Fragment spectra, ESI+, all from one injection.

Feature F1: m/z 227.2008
[95.086, 100] (C7H11+); [109.101, 89] (C8H13+); [151.149, 83] (C11H19+ (C3H8O2 lost)); [69.070, 71] (C5H9+); [121.102, 64] (C9H13+); [149.133, 54] (C11H17+ (C3H10O2 lost)); [135.117, 52]; [123.117, 43] (C9H15+); [191.180, 36] (C14H23+ (2 H2O lost)); [107.086, 30] (C8H11+)
Assignment: C14H27O2+; most likely C14H26O2 as [M+H]+. No structure assigned. (p = 0.94). Retention 5.1 min.

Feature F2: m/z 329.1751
[259.133, 100] (C16H19O3+ (C4H6O lost)); [241.123, 53] (C16H17O2+ (C4H8O2 lost)); [71.049, 50] (C4H7O+); [260.137, 34]; [231.139, 23] (C15H19O2+ (C5H6O2 lost)); [242.126, 21]; [217.087, 17] (C13H13O3+); [121.101, 10] (C9H13+); [247.096, 7]; [189.091, 7] (C12H13O2+)
Assignment: Ion formula C20H25O4+; adduct and structure open. (p = 1.00). Retention 5.7 min.

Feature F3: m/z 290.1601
[169.086, 100] (C9H13O3+); [127.076, 43] (C7H11O2+); [101.060, 24] (C5H9O2+); [139.113, 20] (C9H15O+); [167.107, 19] (C10H15O2+); [97.065, 19] (C6H9O+); [109.065, 17] (C7H9O+); [227.128, 16] (C12H19O4+ (CH5NO2 lost)); [121.101, 15] (C9H13+); [111.044, 14] (C6H7O2+)
Assignment: C13H24NO6+; most likely C13H20O6 as [M+NH4]+. No structure assigned. (p = 0.91). Retention 5.8 min.

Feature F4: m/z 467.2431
[383.186, 100] (C23H27O5+ (C5H8O lost)); [341.139, 88] (C20H21O5+); [205.086, 38] (C12H13O3+); [425.234, 23] (C26H33O5+ (C2H2O lost)); [220.146, 22] (C14H20O2+•); [193.087, 20] (C11H13O3+); [259.133, 18] (C16H19O3+); [178.100, 14] (C11H14O2+•); [384.189, 13]; [189.092, 13] (C12H13O2+)
Assignment: Tentative composition C28H35O6+. (p = 0.84). Retention 5.3 min.

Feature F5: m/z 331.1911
[149.060, 100] (C9H9O2+); [165.091, 34] (C10H13O2+); [271.133, 19] (C17H19O3+ (C3H8O lost)); [113.060, 15] (C6H9O2+); [121.102, 14] (C9H13+); [243.138, 12] (C16H19O2+ (C4H8O2 lost)); [119.086, 11] (C9H11+); [228.079, 10] (C14H12O3+•); [203.071, 9] (C12H11O3+); [177.092, 9] (C11H13O2+)
Assignment: Ion formula C20H27O4+; adduct and structure open. (p = 1.00). Retention 5.5 min.

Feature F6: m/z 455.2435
[367.191, 100] (C23H27O4+ (C4H8O2 lost)); [312.172, 86] (C20H24O3+•); [412.189, 55] (C24H28O6+•); [437.232, 43] (C27H33O5+ (H2O lost)); [395.224, 32] (C25H31O4+ (C2H4O2 lost)); [268.146, 31] (C18H20O2+•); [297.149, 30] (C19H21O3+); [455.242, 17] (precursor); [270.126, 16] (C17H18O3+•); [241.123, 14] (C16H17O2+)
Assignment: Ion formula C27H35O6+; adduct and structure open. (p = 0.96). Retention 5.5 min.

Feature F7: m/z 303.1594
[303.159, 100] (precursor); [285.149, 86] (C18H21O3+ (H2O lost)); [177.092, 30] (C11H13O2+); [261.112, 22] (C15H17O4+ (C3H6 lost)); [286.152, 11]; [243.102, 10] (C15H15O3+ (C3H8O lost)); [121.065, 10] (C8H9O+); [97.065, 10] (C6H9O+); [247.097, 9] (C14H15O4+ (C4H8 lost)); [99.044, 9] (C5H7O2+)
Assignment: Ion formula C18H23O4+; adduct and structure open. (p = 0.99). Retention 5.7 min.

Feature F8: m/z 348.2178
[113.060, 100] (C6H9O2+); [219.138, 48] (C14H19O2+); [261.149, 40] (C16H21O3+ (C4H9NO lost)); [245.118, 37] (C15H17O3+); [177.092, 37] (C11H13O2+); [331.192, 22] (C20H27O4+ (NH3 lost)); [217.123, 21] (C14H17O2+); [193.087, 16] (C11H13O3+); [289.181, 14] (C18H25O3+ (C2H5NO lost)); [125.096, 12] (C8H13O+)
Assignment: C20H30NO4+; most likely C20H26O4 as [M+NH4]+. No structure assigned. (p = 0.97). Retention 5.4 min.

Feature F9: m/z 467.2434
[383.186, 100] (C23H27O5+ (C5H8O lost)); [341.139, 61] (C20H21O5+); [425.234, 25] (C26H33O5+ (C2H2O lost)); [365.176, 24] (C23H25O4+); [259.134, 19] (C16H19O3+); [205.086, 16] (C12H13O3+); [137.060, 14] (C8H9O2+); [231.139, 12] (C15H19O2+); [220.146, 12] (C14H20O2+•); [384.189, 11]
Assignment: Ion formula C28H35O6+; adduct and structure open. (p = 0.91). Retention 5.4 min.

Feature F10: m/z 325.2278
[325.228, 100] (precursor); [176.107, 60] (C11H14NO+); [281.164, 10]; [296.189, 10] (C19H24N2O+•); [177.111, 6]
Assignment: Ion formula C21H29N2O+; adduct and structure open. Class: Benzene and substituted derivatives. (p = 1.00). Retention 5.9 min.

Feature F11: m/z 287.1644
[227.107, 100] (C15H15O2+ (C3H8O lost)); [269.154, 38] (C18H21O2+ (H2O lost)); [203.107, 36] (C13H15O2+ (C5H8O lost)); [287.164, 26] (precursor); [245.154, 25] (C16H21O2+ (C2H2O lost)); [245.117, 20] (C15H17O3+ (C3H6 lost)); [228.110, 11]; [243.138, 8] (C16H19O2+ (C2H4O lost)); [217.123, 7] (C14H17O2+ (C4H6O lost)); [99.044, 6] (C5H7O2+)
Assignment: Ion formula C18H23O3+; adduct and structure open. (p = 1.00). Retention 5.2 min.

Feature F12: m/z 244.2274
[191.180, 100] (C14H23+ (2 H2O + NH3 lost)); [123.117, 84] (C9H15+); [151.148, 75] (C11H19+ (C3H11NO2 lost)); [69.070, 40] (C5H9+); [121.102, 40] (C9H13+); [227.201, 39] (C14H27O2+ (NH3 lost)); [135.117, 36]; [95.086, 29] (C7H11+); [109.102, 26] (C8H13+); [149.133, 25] (C11H17+ (C3H13NO2 lost))
Assignment: Ion formula C14H30NO2+; adduct and structure open. (p = 1.00). Retention 5.2 min.

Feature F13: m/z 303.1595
[303.160, 100] (precursor); [285.149, 42] (C18H21O3+ (H2O lost)); [179.071, 6] (C10H11O3+); [243.103, 4] (C15H15O3+ (C3H8O lost)); [101.060, 3] (C5H9O2+); [286.152, 3]; [113.060, 3] (C6H9O2+); [109.065, 3] (C7H9O+); [127.076, 2] (C7H11O2+); [97.065, 2] (C6H9O+)
Assignment: C18H23O4+; most likely C18H22O4 as [M+H]+. No structure assigned. (p = 0.88). Retention 5.2 min.
Ranked candidates for C18H22O4 [M+H]+: CC1=CC2c3c(cc(C)c(C(=O)O)c3O)OC(C)(C)C2CC1: 0.30 | Cc1c(C(=O)O)c(O)cc2c1C1C3C(CCC3(C)O2)C1(C)C: 0.06 | Cc1cc2c(c(O)c1C(=O)O)C1C3C(CCC3(C)O2)C1(C)C: 0.06 | none of these: 0.58

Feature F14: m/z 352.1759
[155.071, 100] (C8H11O3+); [95.049, 88] (C6H7O+); [127.076, 67] (C7H11O2+); [179.071, 65] (C10H11O3+); [85.065, 55] (C5H9O+); [67.055, 29] (C5H7+); [141.055, 11] (C7H9O3+); [233.117, 11] (C14H17O3+); [247.133, 10] (C15H19O3+); [275.129, 10] (C16H19O4+ (C2H7NO2 lost))
Assignment: C18H26NO6+; most likely C18H22O6 as [M+NH4]+. No structure assigned. (p = 0.97). Retention 5.5 min.

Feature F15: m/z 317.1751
[317.175, 100] (precursor); [97.065, 16] (C6H9O+); [99.044, 15] (C5H7O2+); [271.170, 13] (C18H23O2+ (CH2O2 lost)); [109.102, 11] (C8H13+); [101.060, 10] (C5H9O2+); [115.076, 10] (C6H11O2+); [275.127, 10]; [69.070, 9] (C5H9+); [95.086, 9] (C7H11+)
Assignment: Ion formula C19H25O4+; adduct and structure open. (p = 0.97). Retention 5.3 min.

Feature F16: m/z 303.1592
[285.149, 100] (C18H21O3+ (H2O lost)); [303.160, 31] (precursor); [286.152, 11]; [169.086, 8] (C9H13O3+); [97.065, 8] (C6H9O+); [123.081, 7]; [99.044, 7] (C5H7O2+); [109.065, 6] (C7H9O+); [127.076, 6] (C7H11O2+); [95.086, 5] (C7H11+)
Assignment: Tentative composition C18H23O4+. (p = 0.85). Retention 5.3 min.
Ranked candidates for C18H22O4 [M+H]+: Delta9-tetrahydrocannabiorcolic acid B, CC1=CC2c3c(O)cc(C)c(C(=O)O)c3OC(C)(C)C2CC1: 0.19 | CC1=CC2c3c(cc(C)c(C(=O)O)c3O)OC(C)(C)C2CC1: 0.06 | none of these: 0.75

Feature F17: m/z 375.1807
[315.160, 100] (C19H23O4+ (C2H4O2 lost)); [273.112, 94] (C16H17O4+); [316.162, 10]; [71.050, 8] (C4H7O+); [274.117, 7]; [273.141, 6]; [195.856, 3]
Assignment: C21H27O6+; most likely C21H26O6 as [M+H]+. No structure assigned. (p = 0.99). Retention 5.4 min.

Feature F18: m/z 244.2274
[191.180, 100] (C14H23+ (2 H2O + NH3 lost)); [151.148, 94] (C11H19+ (C3H11NO2 lost)); [95.086, 61] (C7H11+); [109.102, 53] (C8H13+); [149.133, 51] (C11H17+ (C3H13NO2 lost)); [121.102, 50] (C9H13+); [135.117, 41]; [123.117, 39] (C9H15+); [69.070, 31] (C5H9+); [83.086, 20] (C6H11+)
Assignment: Ion formula C14H30NO2+; adduct and structure open. (p = 1.00). Retention 5.1 min.

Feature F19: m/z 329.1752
[269.118, 100] (C17H17O3+ (C3H8O lost)); [287.129, 61] (C17H19O4+ (C3H6 lost)); [251.106, 51]; [259.133, 33] (C16H19O3+ (C4H6O lost)); [241.123, 31] (C16H17O2+ (C4H8O2 lost)); [163.076, 23] (C10H11O2+); [223.112, 20] (C16H15O+); [300.196, 15]; [301.178, 14]; [135.080, 12] (C9H11O+)
Assignment: C20H25O4+; most likely C20H24O4 as [M+H]+. No structure assigned. (p = 0.97). Retention 5.3 min.

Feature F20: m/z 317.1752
[317.175, 100] (precursor); [275.128, 26] (C16H19O4+ (C3H6 lost)); [151.075, 14] (C9H11O2+); [276.132, 13]; [99.044, 11] (C5H7O2+); [97.065, 9] (C6H9O+); [123.081, 7]; [101.060, 7] (C5H9O2+); [276.100, 7]; [257.118, 7] (C16H17O3+ (C3H8O lost))
Assignment: C19H25O4+; most likely C19H24O4 as [M+H]+. No structure assigned. (p = 0.93). Retention 5.5 min.

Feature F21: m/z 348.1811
[289.144, 100] (C17H21O4+ (C2H5NO lost)); [243.138, 29] (C16H19O2+); [193.087, 27] (C11H13O3+); [271.133, 26] (C17H19O3+ (C2H7NO2 lost)); [285.149, 26] (C18H21O3+ (CH5NO2 lost)); [313.144, 24] (C19H21O4+ (H2O + NH3 lost)); [247.097, 12] (C14H15O4+); [290.147, 11]; [229.087, 11] (C14H13O3+); [261.149, 11] (C16H21O3+ (C3H5NO2 lost))
Assignment: Ion formula C19H26NO5+; adduct and structure open. (p = 0.95). Retention 5.1 min.

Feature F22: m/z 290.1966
[171.102, 100] (C9H15O3+); [115.039, 99] (C5H7O3+); [169.086, 28]; [69.034, 27] (C4H5O+); [127.076, 8] (C7H11O2+); [165.091, 7]; [97.065, 6] (C6H9O+); [101.060, 5] (C5H9O2+); [172.105, 5]; [123.081, 5]
Assignment: C14H28NO5+; most likely C14H24O5 as [M+NH4]+. No structure assigned. (p = 0.98). Retention 5.3 min.

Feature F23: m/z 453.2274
[337.144, 100] (C21H21O4+); [352.167, 51] (C22H24O4+•); [367.119, 35] (C21H19O6+ (C6H14 lost)); [338.148, 16]; [365.176, 14] (C23H25O4+ (C4H8O2 lost)); [453.229, 12] (precursor); [328.167, 11] (C20H24O4+•); [411.178, 8]; [323.128, 7] (C20H19O4+); [139.076, 7] (C8H11O2+)
Assignment: Ion formula C27H33O6+; adduct and structure open. (p = 0.96). Retention 5.9 min.

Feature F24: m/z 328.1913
[328.191, 100] (precursor); [300.196, 50] (C19H26NO2+ (CO lost)); [177.091, 6] (C11H13O2+); [269.119, 6] (C17H17O3+ (C3H9N lost)); [301.199, 4]; [123.081, 4]; [137.058, 4]; [197.078, 4]; [111.080, 4] (C7H11O+); [97.065, 4] (C6H9O+)
Assignment: Ion formula C20H26NO3+; adduct and structure open. (p = 0.98). Retention 5.3 min.

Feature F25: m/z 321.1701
[261.149, 100] (C16H21O3+ (C2H4O2 lost)); [205.087, 82] (C12H13O3+); [275.165, 79] (C17H23O3+ (CH2O2 lost)); [219.102, 42] (C13H15O3+); [233.154, 21] (C15H21O2+ (C3H4O3 lost)); [220.110, 19] (C13H16O3+•); [262.154, 14]; [175.112, 11] (C12H15O+); [276.168, 11]; [191.107, 10] (C12H15O2+)
Assignment: C18H25O5+; most likely C18H24O5 as [M+H]+. No structure assigned. (p = 0.90). Retention 5.3 min.

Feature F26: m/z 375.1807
[315.160, 100] (C19H23O4+ (C2H4O2 lost)); [273.113, 92] (C16H17O4+); [316.163, 39]; [274.116, 31]; [71.050, 13] (C4H7O+); [97.065, 5] (C6H9O+); [99.044, 5] (C5H7O2+); [275.120, 3]
Assignment: C21H27O6+; most likely C21H26O6 as [M+H]+. No structure assigned. (p = 0.98). Retention 5.5 min.

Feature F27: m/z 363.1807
[233.118, 100] (C14H17O3+); [127.039, 62] (C6H7O3+); [107.967, 33]; [261.112, 24]; [71.050, 23] (C4H7O+); [317.175, 21] (C19H25O4+ (CH2O2 lost)); [193.086, 18] (C11H13O3+); [219.066, 15] (C12H11O4+); [191.071, 15] (C11H11O3+); [251.092, 13] (C13H15O5+)
Assignment: C20H27O6+; most likely C20H26O6 as [M+H]+. No structure assigned. (p = 0.95). Retention 5.4 min.

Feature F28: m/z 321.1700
[251.128, 100] (C14H19O4+ (C4H6O lost)); [233.118, 75] (C14H17O3+ (C4H8O2 lost)); [97.065, 14] (C6H9O+); [71.050, 13] (C4H7O+); [205.123, 11] (C13H17O2+); [115.076, 10] (C6H11O2+); [252.132, 10]; [199.170, 10]; [101.060, 7] (C5H9O2+); [99.044, 6] (C5H7O2+)
Assignment: C18H25O5+; most likely C18H24O5 as [M+H]+. No structure assigned. (p = 0.86). Retention 5.3 min.

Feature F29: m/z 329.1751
[259.133, 100] (C16H19O3+ (C4H6O lost)); [241.122, 53] (C16H17O2+ (C4H8O2 lost)); [71.050, 43] (C4H7O+); [231.138, 19] (C15H19O2+ (C5H6O2 lost)); [217.086, 17] (C13H13O3+); [189.091, 11] (C12H13O2+); [260.137, 9]; [165.090, 7]; [329.174, 5] (precursor); [86.941, 4]
Assignment: Ion formula C20H25O4+; adduct and structure open. (p = 1.00). Retention 5.7 min.

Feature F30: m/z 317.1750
[317.175, 100] (precursor); [247.133, 44] (C15H19O3+ (C4H6O lost)); [193.087, 30] (C11H13O3+); [275.128, 22] (C16H19O4+ (C3H6 lost)); [257.117, 17] (C16H17O3+ (C3H8O lost)); [151.076, 14] (C9H11O2+); [150.063, 13]; [229.123, 13] (C15H17O2+ (C4H8O2 lost)); [95.086, 12] (C7H11+); [97.065, 11] (C6H9O+)
Assignment: C19H25O4+; most likely C19H24O4 as [M+H]+. No structure assigned. (p = 0.94). Retention 5.3 min.

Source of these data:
Organism: Homo sapiens
Acquired on: Q Exactive
Preparation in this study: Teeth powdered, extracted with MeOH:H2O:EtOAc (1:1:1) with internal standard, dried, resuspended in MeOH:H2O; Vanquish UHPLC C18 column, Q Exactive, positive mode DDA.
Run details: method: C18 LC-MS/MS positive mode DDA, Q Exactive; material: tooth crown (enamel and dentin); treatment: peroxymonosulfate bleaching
Title: phase 3 300 human teeth samples
